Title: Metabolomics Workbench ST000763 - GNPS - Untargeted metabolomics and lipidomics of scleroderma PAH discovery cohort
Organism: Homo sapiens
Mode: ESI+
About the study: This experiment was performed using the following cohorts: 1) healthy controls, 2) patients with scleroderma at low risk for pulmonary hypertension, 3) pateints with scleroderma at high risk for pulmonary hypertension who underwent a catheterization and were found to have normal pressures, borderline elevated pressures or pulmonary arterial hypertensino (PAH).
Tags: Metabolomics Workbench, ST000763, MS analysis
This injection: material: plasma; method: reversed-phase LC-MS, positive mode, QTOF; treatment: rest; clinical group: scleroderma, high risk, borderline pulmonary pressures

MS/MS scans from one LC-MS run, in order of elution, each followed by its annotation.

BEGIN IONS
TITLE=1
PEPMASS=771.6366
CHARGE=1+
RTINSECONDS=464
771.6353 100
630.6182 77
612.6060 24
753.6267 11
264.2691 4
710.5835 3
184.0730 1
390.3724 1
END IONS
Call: Ion C44H88N2O6P+, likely [M+H]+ of C44H87N2O6P; structure open. Class: Organic phosphoric acids and derivatives.
Annotated peaks: 264.2691 = C18H34N+; 630.6182 = C42H80NO2+; 753.6267 = C44H86N2O5P+ (loss of H2O); 771.6353 = C44H88N2O6P+ precursor

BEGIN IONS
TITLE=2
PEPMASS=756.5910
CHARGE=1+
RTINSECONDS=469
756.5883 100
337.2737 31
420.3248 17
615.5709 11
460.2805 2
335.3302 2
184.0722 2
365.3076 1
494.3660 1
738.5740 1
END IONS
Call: The ion is C43H83NO7P+. Class: Glycerophospholipids.
Annotated peaks: 335.3302 = C23H43O+; 337.2737 = C21H37O3+; 420.3248 = C22H47NO4P+; 460.2805 = C23H43NO6P+; 615.5709 = C41H75O3+; 756.5883 = C43H83NO7P+ precursor

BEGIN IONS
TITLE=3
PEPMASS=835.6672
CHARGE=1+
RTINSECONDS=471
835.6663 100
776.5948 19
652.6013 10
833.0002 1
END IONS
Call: [M+Na]+ of SM 42:2;O2, C47H93N2O6P.
Annotated peaks: 776.5948 = C44H84NNaO6P+ (loss of C3H9N); 835.6663 = C47H93N2NaO6P+ precursor

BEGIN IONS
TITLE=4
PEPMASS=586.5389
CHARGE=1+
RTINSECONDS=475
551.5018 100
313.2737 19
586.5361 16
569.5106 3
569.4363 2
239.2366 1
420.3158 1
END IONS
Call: Ion C35H72NO5+, likely [M+NH4]+ of C35H68O5; structure open. Class: Glycerolipids.
Annotated peaks: 313.2737 = C19H37O3+; 551.5018 = C35H67O4+ (loss of H2O + NH3); 586.5361 = C35H72NO5+ precursor

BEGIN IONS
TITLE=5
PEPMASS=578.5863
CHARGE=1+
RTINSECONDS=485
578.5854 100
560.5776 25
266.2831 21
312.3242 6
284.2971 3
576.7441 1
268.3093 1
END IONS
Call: The ion is C38H76NO2+.
Annotated peaks: 266.2831 = C18H36N+; 284.2971 = C18H38NO+; 560.5776 = C38H74NO+ (loss of H2O); 578.5854 = C38H76NO2+ precursor

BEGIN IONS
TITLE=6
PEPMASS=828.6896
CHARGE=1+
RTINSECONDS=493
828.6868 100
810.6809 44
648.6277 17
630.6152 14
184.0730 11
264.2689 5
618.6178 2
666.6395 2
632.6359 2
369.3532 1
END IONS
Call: Ion C48H94NO9+; neutral C48H93NO9, RDBE 3; structure open.
Annotated peaks: 184.0730 = C9H12O4+•; 264.2689 = C18H34N+; 618.6178 = C41H80NO2+; 630.6152 = C42H80NO2+; 648.6277 = C42H82NO3+; 810.6809 = C48H92NO8+ (loss of H2O); 828.6868 = C48H94NO9+ precursor

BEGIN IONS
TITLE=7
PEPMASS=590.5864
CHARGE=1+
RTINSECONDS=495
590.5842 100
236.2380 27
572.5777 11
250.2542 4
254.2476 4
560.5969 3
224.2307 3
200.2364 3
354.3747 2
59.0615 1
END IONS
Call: The ion is C39H76NO2+. Class: Sphingolipids.
Annotated peaks: 200.2364 = C13H30N+; 236.2380 = C16H30N+; 250.2542 = C17H32N+; 254.2476 = C16H32NO+; 354.3747 = C23H48NO+; 572.5777 = C39H74NO+ (loss of H2O); 590.5842 = C39H76NO2+ precursor

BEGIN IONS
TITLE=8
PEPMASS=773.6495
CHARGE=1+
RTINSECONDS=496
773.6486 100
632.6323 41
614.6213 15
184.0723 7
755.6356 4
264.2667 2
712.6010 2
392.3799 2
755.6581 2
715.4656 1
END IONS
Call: The ion is C44H90N2O6P+. Class: Organic phosphoric acids and derivatives.
Annotated peaks: 614.6213 = C42H80NO+; 632.6323 = C42H82NO2+; 712.6010 = C42H83NO5P+ (loss of C2H7NO); 773.6486 = C44H90N2O6P+ precursor

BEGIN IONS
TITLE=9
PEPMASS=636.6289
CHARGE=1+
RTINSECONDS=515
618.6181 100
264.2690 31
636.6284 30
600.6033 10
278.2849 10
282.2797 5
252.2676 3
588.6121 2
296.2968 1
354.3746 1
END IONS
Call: ceramide; Cer 41:1;O2; C41H81NO3; [M+H]+. Sum composition; the individual chains are not resolved.
Annotated peaks: 264.2690 = C18H34N+; 278.2849 = C19H36N+; 282.2797 = C18H36NO+; 618.6181 = C41H80NO2+ (loss of H2O); 636.6284 = C41H82NO3+ precursor

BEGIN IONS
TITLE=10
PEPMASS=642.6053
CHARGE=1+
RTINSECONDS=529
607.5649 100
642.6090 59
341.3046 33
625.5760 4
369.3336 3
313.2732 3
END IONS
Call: Level 3: DG 18:0_18:0 | C39H76O5 | [M+NH4]+.
Annotated peaks: 341.3046 = C21H41O3+; 607.5649 = C39H75O4+ (loss of H2O + NH3); 642.6090 = C39H80NO5+ precursor

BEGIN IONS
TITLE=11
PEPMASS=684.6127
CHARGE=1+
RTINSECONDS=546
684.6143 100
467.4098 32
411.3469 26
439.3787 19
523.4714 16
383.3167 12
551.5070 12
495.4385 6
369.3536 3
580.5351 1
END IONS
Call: The ion is C41H82NO6+. Class: Glycerolipids.
Annotated peaks: 369.3536 = C27H45+; 383.3167 = C23H43O4+; 411.3469 = C25H47O4+; 439.3787 = C27H51O4+; 467.4098 = C29H55O4+; 495.4385 = C31H59O4+; 523.4714 = C33H63O4+; 580.5351 = C36H70NO4+; 684.6143 = C41H82NO6+ precursor

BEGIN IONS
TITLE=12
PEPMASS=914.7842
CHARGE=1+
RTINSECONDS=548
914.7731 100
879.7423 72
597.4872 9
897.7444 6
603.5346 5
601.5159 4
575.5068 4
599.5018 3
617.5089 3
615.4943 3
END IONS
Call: Ion C57H104NO7+, likely [M+NH4]+ of C57H100O7; structure open. Class: Glycerolipids.
Annotated peaks: 575.5068 = C37H67O4+; 597.4872 = C39H65O4+; 599.5018 = C39H67O4+; 603.5346 = C39H71O4+; 879.7423 = C57H99O6+ (loss of H2O + NH3); 914.7731 = C57H104NO7+ precursor

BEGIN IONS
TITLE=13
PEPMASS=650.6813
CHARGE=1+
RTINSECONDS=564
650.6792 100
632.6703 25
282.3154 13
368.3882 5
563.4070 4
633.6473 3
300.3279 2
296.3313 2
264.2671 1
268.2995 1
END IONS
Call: Ion C43H88NO2+, likely [M+H]+ of C43H87NO2; structure open. Class: Sphingolipids.
Annotated peaks: 268.2995 = C18H38N+; 282.3154 = C19H40N+; 296.3313 = C20H42N+; 300.3279 = C19H42NO+; 368.3882 = C24H50NO+; 632.6703 = C43H86NO+ (loss of H2O); 650.6792 = C43H88NO2+ precursor
Ranked candidates for C43H87NO2 [M+H]+: CCCCCCCCCCCCCCCCCCCCCCCC(=O)NC(CC)C(O)CCCCCCCCCCCCCCC (in silico) 8%; CCCCCCCCCCCCCCCCCCCCCCCC(=O)NC(C)C(O)CCCCCCCCCCCCCCCC (in silico) 7%; other 85%

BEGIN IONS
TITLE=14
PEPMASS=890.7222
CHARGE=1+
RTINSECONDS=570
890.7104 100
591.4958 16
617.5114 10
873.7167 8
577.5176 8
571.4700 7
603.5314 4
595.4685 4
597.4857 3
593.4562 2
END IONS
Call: The ion is C57H96NO6+. Class: Glycerolipids.
Annotated peaks: 571.4700 = C37H63O4+; 577.5176 = C37H69O4+; 591.4958 = C37H67O5+; 593.4562 = C39H61O4+; 597.4857 = C39H65O4+; 617.5114 = C39H69O5+; 873.7167 = C57H95NO5+•

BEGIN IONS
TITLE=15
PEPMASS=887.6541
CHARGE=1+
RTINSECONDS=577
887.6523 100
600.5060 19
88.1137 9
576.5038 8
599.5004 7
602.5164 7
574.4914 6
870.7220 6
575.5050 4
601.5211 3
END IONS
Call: Best ion formula, uncertain: C55H92KO6+.
Annotated peaks: 574.4914 = C39H67K+•; 575.5050 = C37H67O4+; 576.5038 = C39H69K+•; 600.5060 = C41H69K+•; 601.5211 = C39H69O4+; 602.5164 = C41H71K+•; 887.6523 = C55H92KO6+ precursor

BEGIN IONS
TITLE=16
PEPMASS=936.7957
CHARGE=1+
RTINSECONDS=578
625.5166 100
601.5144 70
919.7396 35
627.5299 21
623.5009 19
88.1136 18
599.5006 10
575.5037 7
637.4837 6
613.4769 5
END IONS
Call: Formula only (level 4): ion C60H106NO6+; adduct uncertain.
Annotated peaks: 575.5037 = C37H67O4+; 599.5006 = C39H67O4+; 623.5009 = C41H67O4+; 625.5166 = C41H69O4+; 637.4837 = C41H65O5+

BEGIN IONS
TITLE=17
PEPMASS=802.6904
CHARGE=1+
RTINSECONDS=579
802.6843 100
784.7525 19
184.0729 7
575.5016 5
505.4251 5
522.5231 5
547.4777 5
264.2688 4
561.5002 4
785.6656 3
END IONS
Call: Precursor ion composition C50H92NO6+; no structure assigned.
Annotated peaks: 184.0729 = C9H12O4+•; 264.2688 = C18H34N+; 505.4251 = C32H57O4+; 522.5231 = C34H68NO2+; 575.5016 = C37H67O4+; 785.6656 = C50H89O6+ (loss of NH3); 802.6843 = C50H92NO6+ precursor

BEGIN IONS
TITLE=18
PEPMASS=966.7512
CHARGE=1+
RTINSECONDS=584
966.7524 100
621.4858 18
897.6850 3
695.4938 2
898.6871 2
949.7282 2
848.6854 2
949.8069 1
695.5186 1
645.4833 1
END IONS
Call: Ion C63H100NO6+, likely [M+NH4]+ of C63H96O6; structure open. Class: Glycerolipids.
Annotated peaks: 621.4858 = C41H65O4+; 695.4938 = C46H65NO4+•; 897.6850 = C58H91NO6+•; 898.6871 = C62H90O4+•; 949.7282 = C63H97O6+ (loss of NH3); 966.7524 = C63H100NO6+ precursor

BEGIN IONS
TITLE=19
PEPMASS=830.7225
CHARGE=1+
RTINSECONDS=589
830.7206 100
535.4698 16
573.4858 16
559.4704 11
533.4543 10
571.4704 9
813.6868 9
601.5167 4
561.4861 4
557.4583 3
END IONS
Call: The ion is C52H96NO6+. Class: Glycerolipids.
Annotated peaks: 533.4543 = C34H61O4+; 535.4698 = C34H63O4+; 557.4583 = C36H61O4+; 559.4704 = C36H63O4+; 561.4861 = C36H65O4+; 571.4704 = C37H63O4+; 573.4858 = C37H65O4+; 601.5167 = C39H69O4+; 830.7206 = C52H96NO6+ precursor

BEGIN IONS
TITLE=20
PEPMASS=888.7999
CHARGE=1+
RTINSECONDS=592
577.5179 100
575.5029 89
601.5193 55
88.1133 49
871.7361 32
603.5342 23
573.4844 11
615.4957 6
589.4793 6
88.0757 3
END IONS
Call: The ion is C56H106NO6+. Class: Glycerolipids.
Annotated peaks: 575.5029 = C37H67O4+; 577.5179 = C37H69O4+; 601.5193 = C39H69O4+; 603.5342 = C39H71O4+
